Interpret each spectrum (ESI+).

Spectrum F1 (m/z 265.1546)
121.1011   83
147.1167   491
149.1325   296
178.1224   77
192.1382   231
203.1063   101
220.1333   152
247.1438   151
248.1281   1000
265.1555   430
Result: Assigned ions: 248.1281 C14H18NO3+, 247.1438 C14H19N2O2+, 220.1333 C13H18NO2+, 192.1382 C12H18NO+, 149.1325 C11H17+, 147.1167 C11H15+. Ion formula C14H21N2O3+; adduct and structure open. It comes off at 240 s.

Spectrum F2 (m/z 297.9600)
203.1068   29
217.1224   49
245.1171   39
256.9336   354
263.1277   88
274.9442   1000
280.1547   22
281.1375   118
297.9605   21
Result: No confident match or formula. It comes off at 232 s.

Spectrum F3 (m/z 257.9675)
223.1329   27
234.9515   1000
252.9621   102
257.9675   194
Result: Unassigned. It comes off at 248 s.

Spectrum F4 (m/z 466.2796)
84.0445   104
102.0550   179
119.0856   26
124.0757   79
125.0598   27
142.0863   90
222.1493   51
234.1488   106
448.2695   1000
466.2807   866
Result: Ion formula C25H40NO7+; adduct and structure open. It comes off at 248 s.

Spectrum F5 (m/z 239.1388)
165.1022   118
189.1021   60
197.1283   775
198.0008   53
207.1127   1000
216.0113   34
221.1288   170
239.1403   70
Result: Peaks explained: 207.1127 C11H15N2O2+, 197.1283 C10H17N2O2+. Ion C12H19N2O3+, likely [M+H]+ of C12H18N2O3; structure open. It comes off at 248 s.

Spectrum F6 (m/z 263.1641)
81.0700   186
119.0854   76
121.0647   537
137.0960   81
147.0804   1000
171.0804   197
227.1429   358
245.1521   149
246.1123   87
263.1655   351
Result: Fragments: 227.1429 C16H19O+, 147.0804 C10H11O+, 121.0647 C8H9O+, 81.0700 C6H9+. Ion C16H23O3+, likely [M+H]+ of C16H22O3; structure open. It comes off at 244 s.

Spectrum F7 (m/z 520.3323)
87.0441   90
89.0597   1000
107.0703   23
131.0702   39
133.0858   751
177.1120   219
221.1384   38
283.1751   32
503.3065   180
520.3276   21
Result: Neutral losses: H3N (ammonia) to 503.3065. [M+NH4]+ of undecaethylene glycol (C22H46O12); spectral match. OCCOCCOCCOCCOCCOCCOCCOCCOCCOCCOCCO Isomers are not excluded. It comes off at 247 s.

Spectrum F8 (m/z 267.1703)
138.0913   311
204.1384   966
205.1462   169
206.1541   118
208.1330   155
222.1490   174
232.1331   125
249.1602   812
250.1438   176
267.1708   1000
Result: Ion formula C14H23N2O3+; adduct and structure open. It comes off at 210 s.

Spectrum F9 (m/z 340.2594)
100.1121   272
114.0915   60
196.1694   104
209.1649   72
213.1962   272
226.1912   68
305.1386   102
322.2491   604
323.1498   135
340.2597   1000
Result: Fragments: 322.2491 C18H32N3O2+, 100.1121 C6H14N+. Ion C18H34N3O3+, likely [M+H]+ of C18H33N3O3; structure open. It comes off at 225 s.
Ranked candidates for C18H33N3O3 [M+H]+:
8% O=C1CCCCCNC(=O)CCCCC(=O)NCCCCCCN1 (in silico)
3% O=C1CCCCCNC(=O)CCCCCNC(=O)CCCCCN1
89% not listed

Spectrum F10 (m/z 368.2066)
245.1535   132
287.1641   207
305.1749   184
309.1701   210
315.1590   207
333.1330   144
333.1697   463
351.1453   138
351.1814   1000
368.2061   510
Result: Fragments: 351.1814 C19H27O6+, 333.1697 C19H25O5+, 309.1701 C17H25O5+. Ion C19H30NO6+, likely [M+NH4]+ of C19H26O6; structure open. It comes off at 207 s.

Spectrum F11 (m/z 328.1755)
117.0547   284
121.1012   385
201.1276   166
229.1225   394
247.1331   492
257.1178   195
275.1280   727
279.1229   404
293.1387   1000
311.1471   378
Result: Unassigned. It comes off at 215 s.

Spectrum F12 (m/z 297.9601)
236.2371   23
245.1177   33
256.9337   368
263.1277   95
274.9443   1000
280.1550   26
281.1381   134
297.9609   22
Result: Unknown. It comes off at 220 s.

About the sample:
Source given for the study: environmental samples
Mass spectrometer: Q Exactive
Sample: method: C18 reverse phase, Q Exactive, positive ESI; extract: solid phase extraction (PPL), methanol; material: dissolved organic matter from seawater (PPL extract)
Project: Lab ETNP 2017 and 2018
Keywords: DOM, marine metabolomes
